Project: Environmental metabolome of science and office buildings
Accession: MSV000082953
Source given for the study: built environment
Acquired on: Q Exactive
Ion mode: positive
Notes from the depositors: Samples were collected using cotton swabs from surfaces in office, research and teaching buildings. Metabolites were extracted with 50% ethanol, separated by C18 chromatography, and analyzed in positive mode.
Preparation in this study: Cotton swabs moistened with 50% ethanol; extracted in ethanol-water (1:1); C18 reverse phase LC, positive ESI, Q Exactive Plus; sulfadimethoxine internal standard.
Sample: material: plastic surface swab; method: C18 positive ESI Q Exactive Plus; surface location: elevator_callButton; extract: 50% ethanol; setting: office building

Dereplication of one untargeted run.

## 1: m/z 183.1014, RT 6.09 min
strong (>30%): 93.0698 [C7H9+ loss of C3H6O3] 95.0491 [C6H7O+ loss of C4H8O2] 95.0855 [C7H11+ loss of C3H4O3] 97.0648 [C6H9O+ loss of C4H6O2] 99.0440 [C5H7O2+ loss of C5H8O] 113.9637 123.0440 [C7H7O2+ loss of C3H8O] 123.0803 [C8H11O+ loss of C2H4O2] 125.0597 [C7H9O2+ loss of C3H6O] 137.0961 [C9H13O+ loss of CH2O2] 155.0703 [C8H11O3+ loss of C2H4] 165.0910 [C10H13O2+ loss of H2O] 183.1017 [C10H15O3+ (precursor)]
medium (5-30%): 71.0492 [C4H7O+] 81.0699 [C6H9+] 109.1011 [C8H13+ loss of C2H2O3] 118.9675 119.0855 [C9H11+ loss of CH2O2 + H2O] 131.9742 140.0468 [C7H8O3+•] 141.0910 [C8H13O2+ loss of C2H2O] 141.9587 141.9834 143.0340 147.0803 [C10H11O+ loss of 2 H2O] 154.9902 155.1066 [C9H15O2+ loss of CO] 159.9692
Assignment: Ion formula C10H15O3+; adduct and structure open. Confidence 1.00.

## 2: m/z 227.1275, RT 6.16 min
strong (>30%): 109.1012 [C8H13+] 125.0960 227.1274 [C12H19O4+ (precursor)]
medium (5-30%): 55.0545 [C4H7+] 67.0543 [C5H7+] 69.0699 [C5H9+] 71.0492 [C4H7O+] 81.0699 [C6H9+] 83.0855 [C6H11+] 93.0699 [C7H9+] 95.0855 [C7H11+] 97.1012 [C7H13+] 99.0441 [C5H7O2+] 100.1121 107.0855 [C8H11+] 121.1011 [C9H13+] 123.0804 [C8H11O+] 127.1117 [C8H15O+] 133.1011 [C10H13+ loss of C2H6O4] 149.1324 [C11H17+ loss of CH2O4] 151.1116 [C10H15O+ loss of C2H4O3] 163.9647 173.1322 175.1478 186.9806 189.1120 [C9H17O4+ loss of C3H2] 191.1429 209.1522
Assignment: Ion formula C12H19O4+; adduct and structure open. Confidence 1.00.

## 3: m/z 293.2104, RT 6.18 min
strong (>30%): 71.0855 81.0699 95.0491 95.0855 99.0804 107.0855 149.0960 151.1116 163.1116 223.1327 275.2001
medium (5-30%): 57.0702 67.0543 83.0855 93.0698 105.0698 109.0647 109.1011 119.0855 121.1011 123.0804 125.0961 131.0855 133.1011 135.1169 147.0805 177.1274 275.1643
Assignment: Not annotated.

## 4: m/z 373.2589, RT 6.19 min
strong (>30%): 83.0855 [C6H11+] 111.0804 [C7H11O+] 175.0964 [C8H15O4+]
medium (5-30%): 55.0545 [C4H7+] 57.0701 [C4H9+] 67.0543 [C5H7+] 69.0700 [C5H9+] 81.0699 [C6H9+] 93.0699 [C7H9+] 95.0856 [C7H11+] 97.1012 [C7H13+] 107.0854 [C8H11+] 109.1012 [C8H13+] 121.1012 [C9H13+] 125.0962 129.0912 [C7H13O2+] 139.0752 [C8H11O2+] 157.0857 [C8H13O3+] 163.1479 [C12H19+] 176.1001 181.1584 [C12H21O+] 189.1123 [C9H17O4+] 255.2310 [C16H31O2+] 283.2619
weak (<5%): 85.0284 [C4H5O2+] 133.1014 [C10H13+] 139.1120 [C9H15O+] 355.2506
Assignment: Likely formula C20H36O6 ([M+H]+, ion C20H37O6+). Class: Fatty Acyls. Confidence 0.96.
Ranked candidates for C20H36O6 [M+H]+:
O=C(O)CCCCCCCCCCCOC(=O)CCCCCCC(=O)O (in silico) (0.09)
CCCCCCCCCCC(OC(=O)CCCCCCC(=O)O)C(=O)O (in silico) (0.03)
not listed (0.88)

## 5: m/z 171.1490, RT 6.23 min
strong (>30%): 89.0709 [C3H9N2O+ loss of C6H10] 171.1491 [C9H19N2O+ (precursor)]
medium (5-30%): 72.0444 [C3H6NO+ loss of C6H13N] 83.0855 [C6H11+ loss of C3H8N2O] 84.0444 [C4H6NO+ loss of C5H13N] 130.0499 148.9769
weak (<5%): 55.0546 [C4H7+] 93.0700 107.0856 [C8H11+ loss of CH8N2O] 109.1013 125.0963 130.1588 130.9661 148.0182 153.0909
Assignment: Likely formula C9H18N2O ([M+H]+, ion C9H19N2O+). Confidence 0.91.
Ranked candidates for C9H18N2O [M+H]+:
3-Cyclohexyl-1,1-dimethylurea, CN(C)C(=O)NC1CCCCC1 (0.14)
not listed (0.86)

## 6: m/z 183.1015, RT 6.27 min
strong (>30%): 93.0699 [C7H9+ loss of C3H6O3] 95.0491 [C6H7O+ loss of C4H8O2] 95.0854 [C7H11+ loss of C3H4O3] 99.0441 [C5H7O2+ loss of C5H8O] 118.9673 123.0440 [C7H7O2+ loss of C3H8O] 123.0804 [C8H11O+ loss of C2H4O2] 125.0596 [C7H9O2+ loss of C3H6O] 137.0961 [C9H13O+ loss of CH2O2] 141.9833 155.0701 [C8H11O3+ loss of C2H4] 165.0909 [C10H13O2+ loss of H2O] 183.1017 [C10H15O3+ (precursor)]
medium (5-30%): 71.0491 [C4H7O+] 81.0699 [C6H9+] 83.0490 [C5H7O+] 97.0647 [C6H9O+ loss of C4H6O2] 109.1012 [C8H13+ loss of C2H2O3] 113.9636 119.0855 [C9H11+ loss of CH2O2 + H2O] 131.9742 140.0466 [C7H8O3+•] 141.0906 [C8H13O2+ loss of C2H2O] 143.0339 147.0802 [C10H11O+ loss of 2 H2O] 154.9902 155.1064 [C9H15O2+ loss of CO] 159.9690
Assignment: Ion formula C10H15O3+; adduct and structure open. Confidence 1.00.

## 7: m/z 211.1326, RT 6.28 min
strong (>30%): 105.0335 [C7H5O+] 149.0596 [C9H9O2+ loss of C3H10O] 170.0963
medium (5-30%): 81.0699 [C6H9+] 95.0491 [C6H7O+] 95.0855 [C7H11+] 99.0440 [C5H7O2+] 107.0855 [C8H11+] 109.1012 [C8H13+] 133.1012 [C10H13+ loss of C2H6O3] 150.0631 153.0909 [C9H13O2+ loss of C3H6O] 175.1115 [C12H15O+ loss of 2 H2O] 193.1224 [C12H17O2+ loss of H2O] 211.1301
weak (<5%): 71.0492 [C4H7O+] 81.0335 83.0855 [C6H11+] 93.0699 [C7H9+] 105.0699 109.0647 [C7H9O+] 119.0855 123.0802 135.0804 [C9H11O+ loss of C3H8O2] 135.1167 [C10H15+ loss of C2H4O3] 151.1117 [C10H15O+ loss of C2H4O2] 171.1001 175.1482
Assignment: Likely formula C12H18O3 ([M+H]+, ion C12H19O3+). Confidence 0.94.

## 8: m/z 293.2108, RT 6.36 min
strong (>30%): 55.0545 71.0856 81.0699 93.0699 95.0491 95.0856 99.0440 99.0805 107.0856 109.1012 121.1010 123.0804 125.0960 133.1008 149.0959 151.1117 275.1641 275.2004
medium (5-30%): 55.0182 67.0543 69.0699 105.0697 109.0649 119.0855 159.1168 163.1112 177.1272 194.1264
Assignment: Unknown.

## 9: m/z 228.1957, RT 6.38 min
strong (>30%): 67.0543 [C5H7+] 81.0699 [C6H9+] 83.0855 [C6H11+] 95.0855 [C7H11+] 97.1011 [C7H13+] 109.1011 [C8H13+] 133.1011 [C10H13+ loss of C3H13NO2] 163.9646 175.1480 [C13H19+ loss of 2 H2O + NH3] 186.9808 193.1587 [C13H21O+ loss of H2O + NH3]
medium (5-30%): 55.0545 [C4H7+] 69.0699 [C5H9+] 71.0492 [C4H7O+] 93.0698 [C7H9+] 100.1120 [C6H14N+] 107.0855 [C8H11+] 111.0804 [C7H11O+] 119.0854 [C9H11+] 119.9749 123.0803 [C8H11O+] 125.0958 127.1116 [C8H15O+] 147.1167 [C11H15+ loss of C2H11NO2] 151.1117 [C10H15O+ loss of C3H11NO] 163.9409 209.1525 228.1967 [C13H26NO2+ (precursor)]
Assignment: Ion formula C13H26NO2+; adduct and structure open. Confidence 0.99.

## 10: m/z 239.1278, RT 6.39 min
strong (>30%): 59.0494 [C3H7O+] 89.0597 [C4H9O2+] 105.0335 [C7H5O+] 163.0753 [C10H11O2+ loss of C3H8O2]
medium (5-30%): 57.0702 [C4H9+] 67.0544 [C5H7+] 69.0699 [C5H9+] 71.0854 [C5H11+] 81.0698 [C6H9+] 83.0855 [C6H11+] 93.0698 [C7H9+] 95.0490 [C6H7O+] 95.0855 [C7H11+] 97.0647 [C6H9O+] 99.0442 [C5H7O2+] 99.0805 [C6H11O+] 109.0650 [C7H9O+] 109.1013 [C8H13+] 111.0804 [C7H11O+] 121.1012 [C9H13+] 123.0802 [C8H11O+] 133.0858 [C6H13O3+] 153.0910 [C9H13O2+ loss of C4H6O2] 161.0964 [C11H13O+ loss of C2H6O3] 192.1747 221.1171 [C13H17O3+ loss of H2O] 221.1530 239.1270 [C13H19O4+ (precursor)]
Assignment: Likely formula C13H18O4 ([M+H]+, ion C13H19O4+). Class: Benzene and substituted derivatives. Confidence 0.95.
Ranked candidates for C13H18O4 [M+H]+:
1-(2-hydroxypropoxy)propan-2-yl benzoate, CC(O)COCC(C)OC(=O)c1ccccc1 (0.10)
not listed (0.90)

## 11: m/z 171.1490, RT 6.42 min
strong (>30%): 89.0708 [C3H9N2O+ loss of C6H10] 171.1490 [C9H19N2O+ (precursor)]
medium (5-30%): 72.0444 [C3H6NO+ loss of C6H13N] 83.0855 [C6H11+ loss of C3H8N2O] 84.0443 [C4H6NO+ loss of C5H13N] 130.0498 148.9769
weak (<5%): 55.0545 [C4H7+] 107.0855 109.1010 111.0802 125.0961 130.1588 130.9664 148.0184 153.0909
Assignment: Likely formula C9H18N2O ([M+H]+, ion C9H19N2O+). Confidence 0.92.
Ranked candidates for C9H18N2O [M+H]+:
3-Cyclohexyl-1,1-dimethylurea, CN(C)C(=O)NC1CCCCC1 (0.14)
not listed (0.86)

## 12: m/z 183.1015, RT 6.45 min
strong (>30%): 93.0699 [C7H9+ loss of C3H6O3] 95.0491 [C6H7O+ loss of C4H8O2] 95.0855 [C7H11+ loss of C3H4O3] 97.0647 [C6H9O+ loss of C4H6O2] 99.0440 [C5H7O2+ loss of C5H8O] 118.9673 123.0440 [C7H7O2+ loss of C3H8O] 123.0803 [C8H11O+ loss of C2H4O2] 125.0597 [C7H9O2+ loss of C3H6O] 137.0960 [C9H13O+ loss of CH2O2] 141.9833 155.0702 [C8H11O3+ loss of C2H4] 165.0910 [C10H13O2+ loss of H2O] 183.1016 [C10H15O3+ (precursor)]
medium (5-30%): 71.0492 [C4H7O+] 81.0699 [C6H9+] 109.1013 [C8H13+ loss of C2H2O3] 113.9636 119.0854 [C9H11+ loss of CH2O2 + H2O] 131.9742 140.0467 [C7H8O3+•] 141.0911 [C8H13O2+ loss of C2H2O] 143.0338 147.0802 [C10H11O+ loss of 2 H2O] 154.9901 155.1063 [C9H15O2+ loss of CO] 159.9688 166.0950
Assignment: Ion formula C10H15O3+; adduct and structure open. Confidence 1.00.

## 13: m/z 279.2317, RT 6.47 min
strong (>30%): 67.0543 [C5H7+] 81.0699 [C6H9+] 95.0855 [C7H11+] 109.1011 [C8H13+] 149.0232 279.2313 [C18H31O2+ (precursor)]
medium (5-30%): 57.0701 [C4H9+] 69.0699 [C5H9+] 71.0856 [C5H11+] 83.0854 [C6H11+] 93.0698 [C7H9+] 99.0805 [C6H11O+] 107.0855 [C8H11+] 109.0648 [C7H9O+] 119.0854 [C9H11+] 121.1011 [C9H13+] 123.1167 [C9H15+] 131.0852 [C10H11+] 133.1010 [C10H13+] 135.0803 [C9H11O+] 135.1167 [C10H15+] 137.1326 [C10H17+] 149.0960 [C10H13O+] 149.1321 [C11H17+] 151.1115 [C10H15O+] 173.1321 243.2104 [C18H27+ loss of 2 H2O] 261.2223
Assignment: Ion formula C18H31O2+; adduct and structure open. Confidence 1.00.

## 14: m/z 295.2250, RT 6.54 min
strong (>30%): 57.0701 [C4H9+] 67.0544 [C5H7+] 69.0699 [C5H9+] 71.0856 [C5H11+] 81.0698 [C6H9+] 83.0855 [C6H11+] 93.0697 [C7H9+] 95.0855 [C7H11+] 97.1013 [C7H13+] 99.0803 [C6H11O+] 107.0854 [C8H11+] 109.1012 [C8H13+] 119.0852 [C9H11+] 121.1010 [C9H13+] 125.0960 133.1012 [C10H13+] 135.1167 [C10H15+] 149.1323 [C11H17+] 151.1118 [C10H15O+] 209.1170 [C12H17O3+ loss of C6H14] 277.1798 277.2152 [C18H29O2+ loss of H2O]
medium (5-30%): 99.0441 [C5H7O2+] 123.0807 [C8H11O+] 137.0964 [C9H13O+] 147.1168 [C11H15+] 153.0915 [C9H13O2+] 167.1062 [C10H15O2+]
Assignment: Ion formula C18H31O3+; adduct and structure open. Confidence 1.00.

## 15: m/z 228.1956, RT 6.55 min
strong (>30%): 81.0698 [C6H9+] 83.0854 [C6H11+] 95.0855 [C7H11+] 97.1011 [C7H13+] 109.1011 [C8H13+] 163.9647 175.1480 [C13H19+ loss of 2 H2O + NH3] 186.9809 193.1585 [C13H21O+ loss of H2O + NH3]
medium (5-30%): 55.0545 [C4H7+] 67.0543 [C5H7+] 69.0700 [C5H9+] 71.0491 [C4H7O+] 93.0698 [C7H9+] 100.1120 [C6H14N+] 111.0802 [C7H11O+] 116.9516 119.0854 [C9H11+] 119.9751 123.0803 [C8H11O+] 125.0960 133.1011 [C10H13+ loss of C3H13NO2] 134.9622 142.9913 151.1116 [C10H15O+ loss of C3H11NO] 209.1526 211.1691 [C13H23O2+ loss of NH3] 228.1967 [C13H26NO2+ (precursor)]
Assignment: Ion formula C13H26NO2+; adduct and structure open. Confidence 0.99.

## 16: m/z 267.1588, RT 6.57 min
strong (>30%): 81.0699 [C6H9+] 95.0855 [C7H11+] 98.9841 99.0440 [C5H7O2+] 167.1066 [C10H15O2+] 209.1170 [C12H17O3+ loss of C3H6O] 231.1375 [C15H19O2+ loss of 2 H2O] 249.1481 [C15H21O3+ loss of H2O] 249.1847 267.1579 [C15H23O4+ (precursor)]
medium (5-30%): 55.0546 [C4H7+] 69.0699 [C5H9+] 71.0854 [C5H11+] 83.0854 [C6H11+] 85.0648 [C5H9O+] 93.0698 [C7H9+] 97.0647 [C6H9O+] 99.0804 [C6H11O+] 107.0853 [C8H11+] 109.0647 [C7H9O+] 109.1011 [C8H13+] 111.0802 [C7H11O+] 121.1011 [C9H13+] 123.0802 [C8H11O+] 139.1116 [C9H15O+] 149.0962 [C10H13O+] 189.1270 [C13H17O+ loss of C2H6O3] 191.1064 [C12H15O2+ loss of C3H8O2]
Assignment: Ion formula C15H23O4+; adduct and structure open. Confidence 0.99.

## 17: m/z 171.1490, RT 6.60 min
strong (>30%): 89.0709 [C3H9N2O+ loss of C6H10] 171.1490 [C9H19N2O+ (precursor)]
medium (5-30%): 72.0444 [C3H6NO+ loss of C6H13N] 83.0854 [C6H11+ loss of C3H8N2O] 84.0443 [C4H6NO+ loss of C5H13N] 130.0498 148.9769
weak (<5%): 55.0544 69.0699 107.0855 [C8H11+ loss of CH8N2O] 109.1011 111.0803 125.0961 130.1590 130.9662 148.0182 153.0910
Assignment: Likely formula C9H18N2O ([M+H]+, ion C9H19N2O+). Confidence 0.92.
Ranked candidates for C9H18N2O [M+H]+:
3-Cyclohexyl-1,1-dimethylurea, CN(C)C(=O)NC1CCCCC1 (0.14)
not listed (0.86)

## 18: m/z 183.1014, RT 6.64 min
strong (>30%): 93.0698 [C7H9+ loss of C3H6O3] 95.0491 [C6H7O+ loss of C4H8O2] 95.0854 [C7H11+ loss of C3H4O3] 99.0440 [C5H7O2+ loss of C5H8O] 118.9672 123.0439 [C7H7O2+ loss of C3H8O] 123.0803 [C8H11O+ loss of C2H4O2] 125.0597 [C7H9O2+ loss of C3H6O] 137.0960 [C9H13O+ loss of CH2O2] 141.9833 155.0701 [C8H11O3+ loss of C2H4] 165.0909 [C10H13O2+ loss of H2O] 183.1017 [C10H15O3+ (precursor)]
medium (5-30%): 67.0544 [C5H7+] 71.0491 [C4H7O+] 81.0698 [C6H9+] 97.0648 [C6H9O+ loss of C4H6O2] 109.1011 [C8H13+ loss of C2H2O3] 113.9636 119.0854 [C9H11+ loss of CH2O2 + H2O] 131.9743 140.0468 [C7H8O3+•] 141.0910 [C8H13O2+ loss of C2H2O] 143.0338 147.0802 [C10H11O+ loss of 2 H2O] 154.9899 155.1062 [C9H15O2+ loss of CO] 159.9689
Assignment: Likely formula C10H14O3 ([M+H]+, ion C10H15O3+). Confidence 0.91.

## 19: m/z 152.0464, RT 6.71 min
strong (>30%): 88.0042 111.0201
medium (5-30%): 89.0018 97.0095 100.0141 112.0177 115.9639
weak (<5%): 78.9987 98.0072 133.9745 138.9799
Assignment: Unassigned.

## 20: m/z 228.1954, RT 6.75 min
strong (>30%): 81.0698 [C6H9+] 83.0855 [C6H11+] 95.0855 [C7H11+] 97.1011 [C7H13+] 109.1011 [C8H13+] 163.9648 175.1479 [C13H19+ loss of 2 H2O + NH3] 193.1586 [C13H21O+ loss of H2O + NH3]
medium (5-30%): 55.0546 [C4H7+] 67.0543 [C5H7+] 69.0700 [C5H9+] 71.0491 [C4H7O+] 93.0698 [C7H9+] 97.0646 [C6H9O+] 100.1119 [C6H14N+] 111.0804 [C7H11O+] 116.9515 119.0855 [C9H11+] 119.9751 123.0803 [C8H11O+] 125.0959 133.1011 [C10H13+ loss of C3H13NO2] 149.1323 [C11H17+ loss of C2H9NO2] 151.1117 [C10H15O+ loss of C3H11NO] 151.1480 [C11H19+ loss of C2H7NO2] 186.9809 211.1685 [C13H23O2+ loss of NH3] 228.1958 [C13H26NO2+ (precursor)]
Assignment: Ion formula C13H26NO2+; adduct and structure open. Class: Fatty Acyls. Confidence 1.00.

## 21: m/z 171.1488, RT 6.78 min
strong (>30%): 89.0709 [C3H9N2O+ loss of C6H10] 171.1491 [C9H19N2O+ (precursor)]
medium (5-30%): 72.0444 [C3H6NO+ loss of C6H13N] 83.0855 [C6H11+ loss of C3H8N2O] 84.0443 [C4H6NO+ loss of C5H13N] 130.0498
weak (<5%): 55.0545 [C4H7+] 69.0698 107.0855 [C8H11+ loss of CH8N2O] 109.1012 111.0803 125.0960 130.1590 130.9664 148.0185 148.9768 153.0911
Assignment: Likely formula C9H18N2O ([M+H]+, ion C9H19N2O+). Confidence 0.92.
Ranked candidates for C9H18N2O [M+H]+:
3-Cyclohexyl-1,1-dimethylurea, CN(C)C(=O)NC1CCCCC1 (0.14)
not listed (0.86)

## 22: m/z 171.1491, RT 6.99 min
strong (>30%): 89.0708 [C3H9N2O+ loss of C6H10] 171.1490 [C9H19N2O+ (precursor)]
medium (5-30%): 72.0444 [C3H6NO+ loss of C6H13N] 83.0854 [C6H11+ loss of C3H8N2O] 84.0443 [C4H6NO+ loss of C5H13N] 130.0498
weak (<5%): 55.0544 107.0854 [C8H11+ loss of CH8N2O] 109.1010 125.0959 130.0862 130.1589 148.0184 148.9769 153.0911
Assignment: Likely formula C9H18N2O ([M+H]+, ion C9H19N2O+). Confidence 0.92.
Ranked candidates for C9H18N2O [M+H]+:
3-Cyclohexyl-1,1-dimethylurea, CN(C)C(=O)NC1CCCCC1 (0.14)
not listed (0.86)
